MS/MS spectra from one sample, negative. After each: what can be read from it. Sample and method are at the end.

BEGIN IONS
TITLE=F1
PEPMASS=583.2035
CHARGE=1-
197.046 100 C9H9O5-
182.022 65 C8H6O5-•
166.999 26
123.009 21
59.014 16 C2H3O2-
61.988 14
138.032 11 C7H6O3-•
71.014 9 C3H3O2-
385.151 7 C18H25O9-
101.024 7 C4H5O3-
465.271 7
223.097 6 C12H15O4-
181.087 5 C10H13O3-
421.210 5
241.108 5 C12H17O5-
95.014 4 C5H3O2-
83.014 4 C4H3O2-
89.025 4 C3H5O3-
153.056 4 C8H9O3-
163.077 4
198.049 4
113.025 4
END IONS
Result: Ion formula C27H35O14-; adduct and structure open. Estimated probability 0.99. Collision energy 27.5.

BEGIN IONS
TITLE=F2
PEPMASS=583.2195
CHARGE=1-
165.056 100 C9H9O3-
150.032 91 C8H6O3-•
195.066 62 C10H11O4-
149.025 20 C8H5O3-
61.988 16
122.038 13 C7H6O2-•
387.146 11 C21H23O7-
357.135 9 C20H21O6-
59.014 8 C2H3O2-
180.044 8
151.041 7 C8H7O3-
181.051 6 C9H9O4-
136.017 5
121.030 5 C7H5O2-
71.014 5 C3H3O2-
93.035 5 C6H5O-
535.200 5 C30H31O9-
113.025 4 C5H5O3-
166.059 4
166.027 4
196.070 4
101.025 4
END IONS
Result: Ion formula C31H35O11-; adduct and structure open. Class: Furanoid lignans. Estimated probability 0.99. Collision energy 27.5.

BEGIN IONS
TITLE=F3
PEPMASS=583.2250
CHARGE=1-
59.014 100 C2H3O2-
583.225 61 C24H39O16- precursor
465.197 50 C20H33O12-
285.135 46 C14H21O6-
99.045 20 C5H7O2-
241.145 18 C13H21O4-
185.082 17 C9H13O4-
71.014 14 C3H3O2-
223.134 11 C13H19O3-
89.024 10 C3H5O3-
135.031 10 C4H7O5-
125.061 8 C7H9O2-
101.025 8 C4H5O3-
403.161 7 C18H27O10-
88.040 6
167.072 5 C9H11O3-
466.201 5
61.988 5
85.029 5 C4H5O2-
75.009 4 C2H3O3-
97.066 4
113.025 4
END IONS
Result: Best ion formula, uncertain: C24H39O16-. Estimated probability 0.78. Collision energy 27.5.

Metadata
Study organism: Platycodon grandiflorus
Instrument: Q Exactive
Project: Reference metabolome of Platycodon grandiflorus, several tissues, redundant spectra removed
